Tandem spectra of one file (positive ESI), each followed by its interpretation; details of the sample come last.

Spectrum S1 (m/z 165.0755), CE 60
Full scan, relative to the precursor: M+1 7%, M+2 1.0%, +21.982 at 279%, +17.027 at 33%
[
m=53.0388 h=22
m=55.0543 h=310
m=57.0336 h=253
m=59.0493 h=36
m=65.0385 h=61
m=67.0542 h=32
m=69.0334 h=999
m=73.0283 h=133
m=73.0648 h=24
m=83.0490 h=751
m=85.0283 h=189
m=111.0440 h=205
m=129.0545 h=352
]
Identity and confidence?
Composition C6H13O5+; not identified further. Likely class: Organooxygen compounds. (p = 1.00). Elutes at 0.5 min.
Fragment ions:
- 129.0545 = C6H9O3+ (2 H2O lost)
- 111.0440 = C6H7O2+ (3 H2O lost)
- 85.0283 = C4H5O2+ (C2H8O3 lost)
- 83.0490 = C5H7O+ (CH6O4 lost)
- 73.0283 = C3H5O2+ (C3H8O3 lost)
- 69.0334 = C4H5O+ (C2H8O4 lost)
- 65.0385 = C5H5+ (CH8O5 lost)
- 57.0336 = C3H5O+ (C3H8O4 lost)
- 55.0543 = C4H7+ (C2H6O5 lost)

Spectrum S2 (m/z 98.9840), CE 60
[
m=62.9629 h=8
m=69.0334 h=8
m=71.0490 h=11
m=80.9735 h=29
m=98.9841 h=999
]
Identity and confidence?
Composition H4O4P+; not identified further. May be an in-source fragment. (p = 0.96). Elutes at 0.5 min.
Fragment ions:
- 98.9841 = H4O4P+ (precursor)
- 80.9735 = H2O3P+ (H2O lost)

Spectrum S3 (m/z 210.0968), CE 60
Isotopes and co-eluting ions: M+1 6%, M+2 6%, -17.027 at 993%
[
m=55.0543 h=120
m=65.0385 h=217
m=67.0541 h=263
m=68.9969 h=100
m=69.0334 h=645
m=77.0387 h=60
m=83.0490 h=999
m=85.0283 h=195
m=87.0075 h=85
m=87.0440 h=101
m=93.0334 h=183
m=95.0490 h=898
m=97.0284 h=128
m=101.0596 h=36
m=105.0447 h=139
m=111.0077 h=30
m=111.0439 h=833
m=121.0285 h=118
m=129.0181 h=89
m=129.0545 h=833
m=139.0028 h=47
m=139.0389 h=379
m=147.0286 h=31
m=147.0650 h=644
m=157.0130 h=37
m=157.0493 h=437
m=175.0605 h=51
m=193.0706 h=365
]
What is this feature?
Composition C7H16NO6+; not identified further. (p = 1.00). Elutes at 0.5 min.
Fragment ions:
- 193.0706 = C7H13O6+ (NH3 lost)
- 175.0605 = C7H11O5+ (H2O + NH3 lost)
- 157.0493 = C7H9O4+ (2 H2O + NH3 lost)
- 147.0650 = C6H11O4+ (CH5NO2 lost)
- 139.0389 = C7H7O3+ (H9NO3 lost)
- 129.0545 = C6H9O3+ (CH7NO3 lost)
- 129.0181 = C5H5O4+ (C2H11NO2 lost)
- 121.0285 = C7H5O2+ (H11NO4 lost)
- 111.0439 = C6H7O2+ (CH9NO4 lost)
- 97.0284 = C5H5O2+ (C2H11NO4 lost)
- 95.0490 = C6H7O+ (CH9NO5 lost)
- 93.0334 = C6H5O+ (CH11NO5 lost)
- 87.0440 = C4H7O2+ (C3H9NO4 lost)
- 87.0075 = C3H3O3+ (C4H13NO3 lost)
- 85.0283 = C4H5O2+ (C3H11NO4 lost)
- 83.0490 = C5H7O+ (C2H9NO5 lost)
- 77.0387 = C6H5+ (CH11NO6 lost)
- 69.0334 = C4H5O+ (C3H11NO5 lost)
- 68.9969 = C3HO2+ (C4H15NO4 lost)
- 67.0541 = C5H7+ (C2H9NO6 lost)
- 65.0385 = C5H5+ (C2H11NO6 lost)
- 55.0543 = C4H7+ (C3H9NO6 lost)

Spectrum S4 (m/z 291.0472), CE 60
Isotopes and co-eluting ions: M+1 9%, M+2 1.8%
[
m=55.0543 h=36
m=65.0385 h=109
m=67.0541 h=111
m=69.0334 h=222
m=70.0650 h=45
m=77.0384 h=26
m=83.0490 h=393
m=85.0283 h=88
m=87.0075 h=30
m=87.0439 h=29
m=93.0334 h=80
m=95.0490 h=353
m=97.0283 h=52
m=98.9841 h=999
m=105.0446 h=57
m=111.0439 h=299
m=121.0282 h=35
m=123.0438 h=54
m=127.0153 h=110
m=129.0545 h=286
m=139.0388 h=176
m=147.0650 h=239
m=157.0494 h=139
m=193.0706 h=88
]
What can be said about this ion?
Ion formula probably C7H16O10P+. (p = 0.73). Elutes at 0.5 min.
Fragment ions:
- 193.0706 = C7H13O6+ (H3PO4 lost)
- 157.0494 = C7H9O4+ (H7O6P lost)
- 147.0650 = C6H11O4+ (CH5O6P lost)
- 139.0388 = C7H7O3+ (H9O7P lost)
- 129.0545 = C6H9O3+ (CH7O7P lost)
- 127.0153 = C2H8O4P+ (C5H8O6 lost)
- 123.0438 = C7H7O2+ (H9O8P lost)
- 111.0439 = C6H7O2+ (CH9O8P lost)
- 98.9841 = H4O4P+ (C7H12O6 lost)
- 97.0283 = C5H5O2+ (C2H11O8P lost)
- 95.0490 = C6H7O+ (CH9O9P lost)
- 93.0334 = C6H5O+ (CH11O9P lost)
- 85.0283 = C4H5O2+
- 83.0490 = C5H7O+
- 69.0334 = C4H5O+
- 67.0541 = C5H7+
- 65.0385 = C5H5+
Chance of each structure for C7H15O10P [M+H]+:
- O=C(O)C(O)CC(O)C(O)C(O)COP(=O)(O)O (in silico): 0.15
- none of these: 0.85

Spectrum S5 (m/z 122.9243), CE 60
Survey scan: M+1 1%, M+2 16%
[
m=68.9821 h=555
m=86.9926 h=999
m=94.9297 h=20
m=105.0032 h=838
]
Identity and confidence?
Unknown. Elutes at 0.5 min.

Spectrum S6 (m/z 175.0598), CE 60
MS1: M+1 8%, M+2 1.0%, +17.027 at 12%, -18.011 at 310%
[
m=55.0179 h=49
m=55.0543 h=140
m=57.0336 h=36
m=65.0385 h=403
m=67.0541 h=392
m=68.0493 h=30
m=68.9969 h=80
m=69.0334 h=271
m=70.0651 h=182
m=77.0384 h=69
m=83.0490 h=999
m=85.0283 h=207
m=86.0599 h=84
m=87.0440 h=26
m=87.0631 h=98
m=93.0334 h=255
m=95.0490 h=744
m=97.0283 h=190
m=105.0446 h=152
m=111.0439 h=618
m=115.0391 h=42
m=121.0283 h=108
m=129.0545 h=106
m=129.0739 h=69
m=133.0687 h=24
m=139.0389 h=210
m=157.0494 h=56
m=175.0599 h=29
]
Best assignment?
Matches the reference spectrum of Quinic acid. Formula C7H12O6, ion [M+H-H2O]+, structure OC1C(O)CC(O)(C(=O)O)CC1O. (Organooxygen compounds). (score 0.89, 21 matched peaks). Elutes at 0.5 min.
Fragment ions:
- 175.0599 = C7H11O5+ (precursor)
- 157.0494 = C7H9O4+ (H2O lost)
- 139.0389 = C7H7O3+ (2 H2O lost)
- 129.0545 = C6H9O3+ (CH2O2 lost)
- 121.0283 = C7H5O2+ (3 H2O lost)
- 115.0391 = C5H7O3+ (C2H4O2 lost)
- 111.0439 = C6H7O2+ (CH2O2 + H2O lost)
- 97.0283 = C5H5O2+ (C2H6O3 lost)
- 95.0490 = C6H7O+ (CH4O4 lost)
- 93.0334 = C6H5O+ (CH6O4 lost)
- 87.0440 = C4H7O2+ (C3H4O3 lost)
- 85.0283 = C4H5O2+ (C3H6O3 lost)
- 83.0490 = C5H7O+ (C2H4O4 lost)
- 77.0384 = C6H5+ (CH6O5 lost)
- 69.0334 = C4H5O+ (C3H6O4 lost)
- 68.9969 = C3HO2+ (C4H10O3 lost)
- 67.0541 = C5H7+ (C2H4O5 lost)
- 65.0385 = C5H5+ (C2H6O5 lost)
- 55.0543 = C4H7+ (C3H4O5 lost)
- 55.0179 = C3H3O+ (C4H8O4 lost)

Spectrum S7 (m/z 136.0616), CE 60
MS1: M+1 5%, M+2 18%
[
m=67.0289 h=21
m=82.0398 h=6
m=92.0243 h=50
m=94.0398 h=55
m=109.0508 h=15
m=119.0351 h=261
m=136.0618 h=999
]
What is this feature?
Composition C5H6N5+; not identified further. Likely class: Imidazopyrimidines. (p = 1.00). Elutes at 0.5 min.
Fragment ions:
- 136.0618 = C5H6N5+ (precursor)
- 119.0351 = C5H3N4+ (NH3 lost)
- 109.0508 = C4H5N4+ (HCN lost)
- 94.0398 = C4H4N3+ (CH2N2 lost)
- 92.0243 = C4H2N3+ (CH4N2 lost)
- 67.0289 = C3H3N2+ (C2H3N3 lost)

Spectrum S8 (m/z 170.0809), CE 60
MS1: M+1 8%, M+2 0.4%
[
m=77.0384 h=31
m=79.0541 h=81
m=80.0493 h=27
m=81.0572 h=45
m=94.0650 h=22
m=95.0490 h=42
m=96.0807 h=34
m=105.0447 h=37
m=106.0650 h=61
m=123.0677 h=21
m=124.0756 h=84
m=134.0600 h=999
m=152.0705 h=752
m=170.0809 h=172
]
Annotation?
[M+H]+ of pyridoxine (C8H11NO3); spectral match. Cc1ncc(CO)c(CO)c1O. (Pyridines and derivatives). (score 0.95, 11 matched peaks). Elutes at 0.5 min.
Fragment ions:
- 170.0809 = C8H12NO3+ (precursor)
- 152.0705 = C8H10NO2+ (H2O lost)
- 134.0600 = C8H8NO+ (2 H2O lost)
- 124.0756 = C7H10NO+ (CH2O2 lost)
- 106.0650 = C7H8N+ (CH2O2 + H2O lost)
- 96.0807 = C6H10N+ (C2H2O3 lost)
- 94.0650 = C6H8N+ (C2H4O3 lost)
- 80.0493 = C5H6N+ (C3H6O3 lost)
- 79.0541 = C6H7+ (C2H5NO3 lost)
- 77.0384 = C6H5+ (C2H7NO3 lost)

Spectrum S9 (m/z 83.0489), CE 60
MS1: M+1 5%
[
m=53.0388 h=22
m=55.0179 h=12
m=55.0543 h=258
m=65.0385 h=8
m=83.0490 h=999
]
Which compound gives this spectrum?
Composition C5H7O+; not identified further. (p = 1.00). Elutes at 0.5 min.
Fragment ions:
- 83.0490 = C5H7O+ (precursor)
- 55.0543 = C4H7+ (CO lost)
- 55.0179 = C3H3O+ (C2H4 lost)
- 53.0388 = C4H5+ (CH2O lost)

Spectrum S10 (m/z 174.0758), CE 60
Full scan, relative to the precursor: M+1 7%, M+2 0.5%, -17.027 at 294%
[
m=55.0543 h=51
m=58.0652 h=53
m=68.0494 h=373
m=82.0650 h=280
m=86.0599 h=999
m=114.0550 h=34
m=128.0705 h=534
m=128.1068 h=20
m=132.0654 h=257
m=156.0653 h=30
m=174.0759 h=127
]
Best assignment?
Neutral formula C7H11NO4 ([M+H]+); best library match Oxaceprol, SMILES CC(=O)N1CC(O)CC1C(=O)O. Class: Carboxylic acids and derivatives. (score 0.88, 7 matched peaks). Elutes at 0.5 min.
Fragment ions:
- 174.0759 = C7H12NO4+ (precursor)
- 156.0653 = C7H10NO3+ (H2O lost)
- 132.0654 = C5H10NO3+ (C2H2O lost)
- 128.0705 = C6H10NO2+ (CH2O2 lost)
- 114.0550 = C5H8NO2+ (C2H4O2 lost)
- 86.0599 = C4H8NO+ (C3H4O3 lost)
- 68.0494 = C4H6N+ (C3H6O4 lost)
- 58.0652 = C3H8N+ (C4H4O4 lost)

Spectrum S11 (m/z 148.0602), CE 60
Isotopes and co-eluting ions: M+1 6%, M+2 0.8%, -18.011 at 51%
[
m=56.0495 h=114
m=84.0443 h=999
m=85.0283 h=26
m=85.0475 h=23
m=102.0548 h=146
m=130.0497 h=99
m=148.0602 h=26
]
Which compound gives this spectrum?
C5H9NO4, seen as [M+H]+. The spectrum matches glutamic acid, NC(CCC(=O)O)C(=O)O (MSI level 2). Class: Organic acids and derivatives / Carboxylic acids and derivatives. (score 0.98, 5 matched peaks). Elutes at 0.5 min.
Fragment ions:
- 148.0602 = C5H10NO4+ (precursor)
- 130.0497 = C5H8NO3+ (H2O lost)
- 102.0548 = C4H8NO2+ (CH2O2 lost)
- 85.0283 = C4H5O2+ (CH5NO2 lost)
- 84.0443 = C4H6NO+ (CH2O2 + H2O lost)
- 56.0495 = C3H6N+ (C2H4O4 lost)

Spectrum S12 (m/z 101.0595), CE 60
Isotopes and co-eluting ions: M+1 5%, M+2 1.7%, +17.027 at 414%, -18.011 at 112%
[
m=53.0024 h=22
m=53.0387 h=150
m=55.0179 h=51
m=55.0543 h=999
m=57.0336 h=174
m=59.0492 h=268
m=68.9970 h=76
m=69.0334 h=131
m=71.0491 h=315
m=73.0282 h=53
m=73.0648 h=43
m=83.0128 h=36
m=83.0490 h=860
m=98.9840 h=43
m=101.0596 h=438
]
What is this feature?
Likely formula C5H8O2 ([M+H]+, ion C5H9O2+). Likely class: Lactones. (p = 0.94). Elutes at 0.5 min.
Fragment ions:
- 101.0596 = C5H9O2+ (precursor)
- 83.0490 = C5H7O+ (H2O lost)
- 73.0648 = C4H9O+ (CO lost)
- 73.0282 = C3H5O2+ (C2H4 lost)
- 71.0491 = C4H7O+ (CH2O lost)
- 69.0334 = C4H5O+ (CH4O lost)
- 59.0492 = C3H7O+ (C2H2O lost)
- 57.0336 = C3H5O+ (C2H4O lost)
- 55.0543 = C4H7+ (CH2O2 lost)
- 55.0179 = C3H3O+ (C2H6O lost)
- 53.0387 = C4H5+ (CH4O2 lost)
Chance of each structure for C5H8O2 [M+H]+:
- 5-valerolactone, O=C1CCCCO1: 0.47
- pent-2-enoic acid, CCC=CC(=O)O: 0.09
- 4-ethyloxetan-2-one, CCC1CC(=O)O1: 0.05
- none of these: 0.39

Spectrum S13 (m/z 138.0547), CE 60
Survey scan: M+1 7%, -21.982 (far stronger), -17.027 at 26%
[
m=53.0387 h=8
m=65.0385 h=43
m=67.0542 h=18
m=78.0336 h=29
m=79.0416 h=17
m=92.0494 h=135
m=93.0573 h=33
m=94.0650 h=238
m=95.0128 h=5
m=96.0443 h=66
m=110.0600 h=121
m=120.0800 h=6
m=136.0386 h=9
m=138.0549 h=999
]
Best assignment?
Composition C7H8NO2+; not identified further. Likely class: Pyridines and derivatives. (p = 1.00). Elutes at 0.5 min.
Fragment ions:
- 138.0549 = C7H8NO2+ (precursor)
- 110.0600 = C6H8NO+ (CO lost)
- 96.0443 = C5H6NO+ (C2H2O lost)
- 94.0650 = C6H8N+ (CO2 lost)
- 93.0573 = C6H7N+•
- 92.0494 = C6H6N+ (CH2O2 lost)
- 78.0336 = C5H4N+ (C2H4O2 lost)
- 67.0542 = C5H7+ (C2HNO2 lost)
- 65.0385 = C5H5+ (C2H3NO2 lost)

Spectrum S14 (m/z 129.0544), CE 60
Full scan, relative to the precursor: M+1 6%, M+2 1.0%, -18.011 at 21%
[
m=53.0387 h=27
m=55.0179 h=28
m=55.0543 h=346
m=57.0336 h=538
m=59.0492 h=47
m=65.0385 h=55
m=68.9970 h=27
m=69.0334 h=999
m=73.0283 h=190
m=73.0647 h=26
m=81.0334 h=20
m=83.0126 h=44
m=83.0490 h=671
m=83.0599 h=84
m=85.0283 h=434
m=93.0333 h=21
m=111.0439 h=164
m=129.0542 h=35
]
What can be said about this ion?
Composition C6H9O3+; not identified further. May be an in-source fragment. (p = 1.00). Elutes at 0.5 min.
Fragment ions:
- 129.0542 = C6H9O3+ (precursor)
- 111.0439 = C6H7O2+ (H2O lost)
- 85.0283 = C4H5O2+ (C2H4O lost)
- 83.0490 = C5H7O+ (CH2O2 lost)
- 83.0126 = C4H3O2+ (C2H6O lost)
- 73.0283 = C3H5O2+ (C3H4O lost)
- 69.0334 = C4H5O+ (C2H4O2 lost)
- 65.0385 = C5H5+ (CH2O2 + H2O lost)
- 59.0492 = C3H7O+ (C3H2O2 lost)
- 57.0336 = C3H5O+ (C3H4O2 lost)
- 55.0543 = C4H7+ (C2H2O3 lost)

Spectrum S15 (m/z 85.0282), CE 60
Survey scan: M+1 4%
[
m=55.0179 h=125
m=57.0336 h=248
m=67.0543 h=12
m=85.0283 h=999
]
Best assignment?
Composition C4H5O2+; not identified further. May be an in-source fragment. (p = 1.00). Elutes at 0.5 min.
Fragment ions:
- 85.0283 = C4H5O2+ (precursor)
- 57.0336 = C3H5O+ (CO lost)
- 55.0179 = C3H3O+ (CH2O lost)

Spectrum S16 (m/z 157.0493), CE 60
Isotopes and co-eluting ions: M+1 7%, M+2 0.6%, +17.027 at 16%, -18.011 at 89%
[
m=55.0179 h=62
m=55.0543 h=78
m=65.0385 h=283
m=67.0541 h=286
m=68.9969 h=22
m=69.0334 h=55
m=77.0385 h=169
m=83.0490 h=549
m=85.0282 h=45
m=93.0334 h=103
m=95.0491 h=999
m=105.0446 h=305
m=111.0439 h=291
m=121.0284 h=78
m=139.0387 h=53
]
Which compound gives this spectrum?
Composition C7H9O4+; not identified further. May be an in-source fragment. (p = 1.00). Elutes at 0.5 min.
Fragment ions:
- 139.0387 = C7H7O3+ (H2O lost)
- 121.0284 = C7H5O2+ (2 H2O lost)
- 111.0439 = C6H7O2+ (CH2O2 lost)
- 95.0491 = C6H7O+ (CH2O3 lost)
- 93.0334 = C6H5O+ (CH2O2 + H2O lost)
- 85.0282 = C4H5O2+ (C3H4O2 lost)
- 83.0490 = C5H7O+ (C2H2O3 lost)
- 77.0385 = C6H5+ (CH4O4 lost)
- 69.0334 = C4H5O+ (C3H4O3 lost)
- 67.0541 = C5H7+ (C2H2O4 lost)
- 65.0385 = C5H5+ (C2H4O4 lost)
- 55.0543 = C4H7+ (C3H2O4 lost)
- 55.0179 = C3H3O+ (C4H6O3 lost)

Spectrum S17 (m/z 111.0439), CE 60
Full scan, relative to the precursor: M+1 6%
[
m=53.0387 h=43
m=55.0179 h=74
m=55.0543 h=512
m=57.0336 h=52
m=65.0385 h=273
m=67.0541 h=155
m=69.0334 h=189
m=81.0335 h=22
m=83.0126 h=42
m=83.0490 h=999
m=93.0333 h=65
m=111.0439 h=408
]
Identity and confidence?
Composition C6H7O2+; not identified further. (p = 1.00). Elutes at 0.5 min.
Fragment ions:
- 111.0439 = C6H7O2+ (precursor)
- 93.0333 = C6H5O+ (H2O lost)
- 83.0490 = C5H7O+ (CO lost)
- 83.0126 = C4H3O2+ (C2H4 lost)
- 69.0334 = C4H5O+ (C2H2O lost)
- 67.0541 = C5H7+ (CO2 lost)
- 65.0385 = C5H5+ (CH2O2 lost)
- 57.0336 = C3H5O+ (C3H2O lost)
- 55.0543 = C4H7+ (C2O2 lost)
- 55.0179 = C3H3O+ (C3H4O lost)
- 53.0387 = C4H5+ (C2H2O2 lost)

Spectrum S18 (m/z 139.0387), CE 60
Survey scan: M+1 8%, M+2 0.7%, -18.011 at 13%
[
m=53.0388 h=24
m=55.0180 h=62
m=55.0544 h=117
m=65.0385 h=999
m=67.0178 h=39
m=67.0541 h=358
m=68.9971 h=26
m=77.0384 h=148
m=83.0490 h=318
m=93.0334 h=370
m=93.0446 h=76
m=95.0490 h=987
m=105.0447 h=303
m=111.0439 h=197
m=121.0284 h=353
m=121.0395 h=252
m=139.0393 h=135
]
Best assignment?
Composition C7H7O3+; not identified further. (p = 1.00). Elutes at 0.5 min.
Fragment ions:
- 139.0393 = C7H7O3+ (precursor)
- 121.0284 = C7H5O2+ (H2O lost)
- 111.0439 = C6H7O2+ (CO lost)
- 95.0490 = C6H7O+ (CO2 lost)
- 93.0334 = C6H5O+ (CH2O2 lost)
- 83.0490 = C5H7O+ (C2O2 lost)
- 77.0384 = C6H5+ (CH2O3 lost)
- 67.0541 = C5H7+ (C2O3 lost)
- 65.0385 = C5H5+ (C2H2O3 lost)
- 55.0544 = C4H7+ (C3O3 lost)
- 55.0180 = C3H3O+ (C4H4O2 lost)

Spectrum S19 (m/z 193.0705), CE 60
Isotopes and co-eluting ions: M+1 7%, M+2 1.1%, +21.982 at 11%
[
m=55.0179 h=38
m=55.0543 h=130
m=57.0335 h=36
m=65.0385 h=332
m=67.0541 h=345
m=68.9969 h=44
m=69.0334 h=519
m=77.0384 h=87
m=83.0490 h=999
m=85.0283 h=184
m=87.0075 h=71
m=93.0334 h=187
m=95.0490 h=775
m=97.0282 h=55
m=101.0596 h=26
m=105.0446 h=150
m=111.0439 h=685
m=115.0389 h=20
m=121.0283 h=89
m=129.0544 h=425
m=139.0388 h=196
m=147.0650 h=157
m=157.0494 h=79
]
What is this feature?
Putatively Quinic acid (C7H12O6, [M+H]+): O=C(O)C1(O)CC(O)C(O)C(O)C1. Class: Organic oxygen compounds > Organooxygen compounds. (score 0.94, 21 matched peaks). Elutes at 0.5 min.
Fragment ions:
- 157.0494 = C7H9O4+ (2 H2O lost)
- 147.0650 = C6H11O4+ (CH2O2 lost)
- 139.0388 = C7H7O3+ (3 H2O lost)
- 129.0544 = C6H9O3+ (CH2O2 + H2O lost)
- 121.0283 = C7H5O2+ (H8O4 lost)
- 115.0389 = C5H7O3+ (C2H6O3 lost)
- 111.0439 = C6H7O2+ (CH6O4 lost)
- 101.0596 = C5H9O2+ (C2H4O4 lost)
- 97.0282 = C5H5O2+ (C2H8O4 lost)
- 95.0490 = C6H7O+ (CH6O5 lost)
- 93.0334 = C6H5O+ (CH8O5 lost)
- 87.0075 = C3H3O3+ (C4H10O3 lost)
- 85.0283 = C4H5O2+ (C3H8O4 lost)
- 83.0490 = C5H7O+ (C2H6O5 lost)
- 69.0334 = C4H5O+ (C3H8O5 lost)
- 68.9969 = C3HO2+ (C4H12O4 lost)
- 67.0541 = C5H7+ (C2H6O6 lost)
- 65.0385 = C5H5+ (C2H8O6 lost)
- 55.0543 = C4H7+ (C3H6O6 lost)

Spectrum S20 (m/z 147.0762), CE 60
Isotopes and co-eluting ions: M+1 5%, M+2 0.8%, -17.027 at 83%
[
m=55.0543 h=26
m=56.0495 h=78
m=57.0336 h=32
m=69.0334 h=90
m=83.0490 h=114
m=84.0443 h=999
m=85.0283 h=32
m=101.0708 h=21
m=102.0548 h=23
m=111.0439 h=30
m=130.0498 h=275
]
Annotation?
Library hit: Glutamine; C5H10N2O3; [M+H]+; NC(=O)CCC(N)C(=O)O. Belongs to Carboxylic acids and derivatives. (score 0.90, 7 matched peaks). Elutes at 0.5 min.
Fragment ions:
- 130.0498 = C5H8NO3+ (NH3 lost)
- 102.0548 = C4H8NO2+ (CH3NO lost)
- 101.0708 = C4H9N2O+ (CH2O2 lost)
- 85.0283 = C4H5O2+ (CH6N2O lost)
- 84.0443 = C4H6NO+ (CH5NO2 lost)
- 56.0495 = C3H6N+ (C2H5NO3 lost)

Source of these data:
MS platform: Thermo Q Exactive Orbitrap
Method: positive mode
Run type: pooled QC
Sample: material: Plant; chromatography: Reversed phase; ACQUITY UPLC BEH C18 (100 x 2.1mm,1.7um)
Project: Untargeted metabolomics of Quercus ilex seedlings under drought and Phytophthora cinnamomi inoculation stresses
